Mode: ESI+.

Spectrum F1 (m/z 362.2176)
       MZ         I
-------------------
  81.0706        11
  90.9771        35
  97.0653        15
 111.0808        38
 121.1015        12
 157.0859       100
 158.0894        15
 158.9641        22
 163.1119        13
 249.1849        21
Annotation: Likely formula C17H28O7 ([M+NH4]+, ion C17H32NO7+). RT = 224 s.
Peak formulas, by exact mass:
- 81.0706 C6H9+
- 97.0653 C6H9O+
- 111.0808 C7H11O+
- 121.1015 C9H13+
- 157.0859 C8H13O3+
- 163.1119 C11H15O+ (C6H17NO6 lost)
- 249.1849 C16H25O2+ (CH7NO5 lost)
Chance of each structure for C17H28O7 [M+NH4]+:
- Monic acid A, CC(=CC(=O)O)CC1OCC(CC2OC2C(C)C(C)O)C(O)C1O (0.28)
- none of these (0.72)

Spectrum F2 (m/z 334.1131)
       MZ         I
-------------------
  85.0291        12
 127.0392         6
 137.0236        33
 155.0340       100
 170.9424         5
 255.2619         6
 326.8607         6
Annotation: The ion is C13H20NO9+. RT = 37 s.
Peak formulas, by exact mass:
- 85.0291 C4H5O2+
- 127.0392 C6H7O3+
- 137.0236 C7H5O3+ (C6H15NO6 lost)
- 155.0340 C7H7O4+ (C6H13NO5 lost)

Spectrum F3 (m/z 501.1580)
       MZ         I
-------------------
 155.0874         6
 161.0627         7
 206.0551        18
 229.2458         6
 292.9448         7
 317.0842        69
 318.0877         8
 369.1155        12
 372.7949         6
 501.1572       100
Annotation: Likely formula C20H30O13 ([M+Na]+, ion C20H30NaO13+). RT = 40 s.
Peak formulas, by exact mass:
- 206.0551 C9H11NaO4+•
- 317.0842 C11H18NaO9+ (C9H12O4 lost)
- 369.1155 C15H22NaO9+ (C5H8O4 lost)
- 501.1572 precursor
Chance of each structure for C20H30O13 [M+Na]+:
- Kelampayoside A, COc1cc(OC2OC(COC3OCC(O)(CO)C3O)C(O)C(O)C2O)cc(OC)c1OC (0.12)
- COc1cc(OC2OC(COC3OCC(O)C(O)C3O)C(O)C(O)C2O)cc(OC)c1OC (0.03)
- none of these (0.85)

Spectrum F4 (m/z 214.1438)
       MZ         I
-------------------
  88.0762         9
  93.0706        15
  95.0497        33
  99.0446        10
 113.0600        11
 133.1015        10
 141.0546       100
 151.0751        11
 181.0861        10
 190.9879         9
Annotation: Likely formula C11H16O3 ([M+NH4]+, ion C11H20NO3+). RT = 111 s.
Peak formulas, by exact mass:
- 93.0706 C7H9+ (C4H11NO3 lost)
- 95.0497 C6H7O+ (C5H13NO2 lost)
- 99.0446 C5H7O2+ (C6H13NO lost)
- 113.0600 C6H9O2+ (C5H11NO lost)
- 133.1015 C10H13+ (CH7NO3 lost)
- 141.0546 C7H9O3+ (C4H11N lost)
- 151.0751 C9H11O2+ (C2H9NO lost)

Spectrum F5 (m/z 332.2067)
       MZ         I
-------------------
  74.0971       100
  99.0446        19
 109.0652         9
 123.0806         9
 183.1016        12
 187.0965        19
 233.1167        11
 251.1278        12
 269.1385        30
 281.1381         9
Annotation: The ion is C16H30NO6+. RT = 148 s.
Peak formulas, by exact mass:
- 99.0446 C5H7O2+
- 109.0652 C7H9O+
- 123.0806 C8H11O+
- 183.1016 C10H15O3+ (C6H15NO3 lost)
- 187.0965 C9H15O4+ (C7H15NO2 lost)
- 251.1278 C14H19O4+ (C2H11NO2 lost)
- 269.1385 C14H21O5+ (C2H9NO lost)

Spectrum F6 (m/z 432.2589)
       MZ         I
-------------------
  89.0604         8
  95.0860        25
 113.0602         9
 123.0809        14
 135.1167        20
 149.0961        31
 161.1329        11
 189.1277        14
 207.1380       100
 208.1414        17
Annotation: Likely formula C21H34O8 ([M+NH4]+, ion C21H38NO8+). RT = 142 s.
Peak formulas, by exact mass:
- 89.0604 C4H9O2+
- 95.0860 C7H11+
- 113.0602 C6H9O2+
- 123.0809 C8H11O+
- 135.1167 C10H15+
- 149.0961 C10H13O+
- 161.1329 C12H17+
- 189.1277 C13H17O+
- 207.1380 C13H19O2+

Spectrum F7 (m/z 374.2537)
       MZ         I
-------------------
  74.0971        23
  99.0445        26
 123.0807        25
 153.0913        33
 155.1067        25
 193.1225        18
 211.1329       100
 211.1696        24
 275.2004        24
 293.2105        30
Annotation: The ion is C19H36NO6+. RT = 197 s.
Peak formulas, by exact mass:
- 99.0445 C5H7O2+
- 123.0807 C8H11O+
- 153.0913 C9H13O2+
- 155.1067 C9H15O2+
- 193.1225 C12H17O2+ (C7H19NO4 lost)
- 211.1329 C12H19O3+ (C7H17NO3 lost)
- 211.1696 C13H23O2+ (C6H13NO4 lost)
- 275.2004 C18H27O2+ (CH9NO4 lost)

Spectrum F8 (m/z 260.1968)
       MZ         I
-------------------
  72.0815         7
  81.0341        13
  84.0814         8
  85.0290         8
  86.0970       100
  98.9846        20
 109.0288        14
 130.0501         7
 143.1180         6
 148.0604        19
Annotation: Likely formula C12H25N3O3 ([M+H]+, ion C12H26N3O3+). RT = 21 s.
Peak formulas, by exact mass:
- 72.0815 C4H10N+ (C8H16N2O3 lost)
- 81.0341 C5H5O+ (C7H21N3O2 lost)
- 84.0814 C5H10N+ (C7H16N2O3 lost)
- 85.0290 C4H5O2+ (C8H21N3O lost)
- 86.0970 C5H12N+ (C7H14N2O3 lost)
- 109.0288 C6H5O2+ (C6H21N3O lost)
- 130.0501 C5H8NO3+ (C7H18N2 lost)
- 143.1180 C7H15N2O+ (C5H11NO2 lost)

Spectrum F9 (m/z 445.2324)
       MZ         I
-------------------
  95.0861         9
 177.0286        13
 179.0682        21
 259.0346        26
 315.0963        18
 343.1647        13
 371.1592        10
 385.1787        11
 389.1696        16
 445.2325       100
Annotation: Likely formula C20H39O7P ([M+Na]+, ion C20H39NaO7P+). RT = 369 s.
Peak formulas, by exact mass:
- 95.0861 C7H11+
- 177.0286 C4H11NaO4P+
- 179.0682 C8H12NaO3+
- 259.0346 C8H13NaO6P+ (C12H26O lost)
- 343.1647 C15H29NaO5P+ (C5H10O2 lost)
- 371.1592 C16H29NaO6P+ (C4H10O lost)
- 445.2325 precursor
Chance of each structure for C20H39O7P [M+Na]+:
- dibutyl 2-dibutoxyphosphorylbutanedioate, CCCCOC(=O)CC(C(=O)OCCCC)P(=O)(OCCCC)OCCCC (0.53)
- CC(C)COC(=O)CC(C(=O)OCC(C)C)P(=O)(OCC(C)C)OCC(C)C (in silico) (0.04)
- none of these (0.43)

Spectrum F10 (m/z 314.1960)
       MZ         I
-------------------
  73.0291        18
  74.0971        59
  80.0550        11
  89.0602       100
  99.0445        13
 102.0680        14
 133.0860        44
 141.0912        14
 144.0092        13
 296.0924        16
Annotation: The ion is C16H28NO5+. RT = 166 s.
Peak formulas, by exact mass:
- 73.0291 C3H5O2+
- 89.0602 C4H9O2+
- 99.0445 C5H7O2+
- 133.0860 C6H13O3+ (C10H15NO2 lost)
- 141.0912 C8H13O2+ (C8H15NO3 lost)

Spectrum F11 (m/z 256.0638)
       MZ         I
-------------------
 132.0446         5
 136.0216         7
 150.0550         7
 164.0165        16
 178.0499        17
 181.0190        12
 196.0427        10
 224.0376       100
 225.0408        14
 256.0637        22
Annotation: Likely formula C11H13NO4S ([M+H]+, ion C11H14NO4S+). RT = 200 s.
Peak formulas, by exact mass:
- 132.0446 C8H6NO+ (C3H8O3S lost)
- 136.0216 C7H6NS+ (C4H8O4 lost)
- 150.0550 C8H8NO2+ (C3H6O2S lost)
- 164.0165 C8H6NOS+ (C3H8O3 lost)
- 178.0499 C9H8NO3+ (C2H6OS lost)
- 181.0190 C8H7NO2S+•
- 196.0427 C9H10NO2S+ (C2H4O2 lost)
- 224.0376 C10H10NO3S+ (CH4O lost)
- 256.0637 precursor

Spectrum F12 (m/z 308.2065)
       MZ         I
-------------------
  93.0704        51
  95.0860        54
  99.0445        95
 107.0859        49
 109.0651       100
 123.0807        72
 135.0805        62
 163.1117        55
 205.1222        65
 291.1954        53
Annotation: The ion is C14H30NO6+. RT = 175 s.
Peak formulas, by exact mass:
- 93.0704 C7H9+
- 95.0860 C7H11+
- 99.0445 C5H7O2+
- 107.0859 C8H11+
- 109.0651 C7H9O+ (C7H21NO5 lost)
- 123.0807 C8H11O+ (C6H19NO5 lost)
- 135.0805 C9H11O+ (C5H19NO5 lost)
- 163.1117 C11H15O+ (C3H15NO5 lost)
- 205.1222 C13H17O2+ (CH13NO4 lost)

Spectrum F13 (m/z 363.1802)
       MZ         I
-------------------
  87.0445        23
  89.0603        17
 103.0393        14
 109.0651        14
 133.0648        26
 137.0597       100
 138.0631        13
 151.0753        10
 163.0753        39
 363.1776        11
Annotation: The ion is C20H27O6+. This ion alone may not settle the call. RT = 172 s.
Peak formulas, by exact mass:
- 87.0445 C4H7O2+
- 89.0603 C4H9O2+
- 103.0393 C4H7O3+
- 109.0651 C7H9O+
- 133.0648 C9H9O+
- 137.0597 C8H9O2+
- 151.0753 C9H11O2+
- 163.0753 C10H11O2+
- 363.1776 precursor

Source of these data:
Organism: Homo sapiens
Instrument: Q Exactive
Study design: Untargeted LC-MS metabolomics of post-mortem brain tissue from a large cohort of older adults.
Material: brain tissue
Title: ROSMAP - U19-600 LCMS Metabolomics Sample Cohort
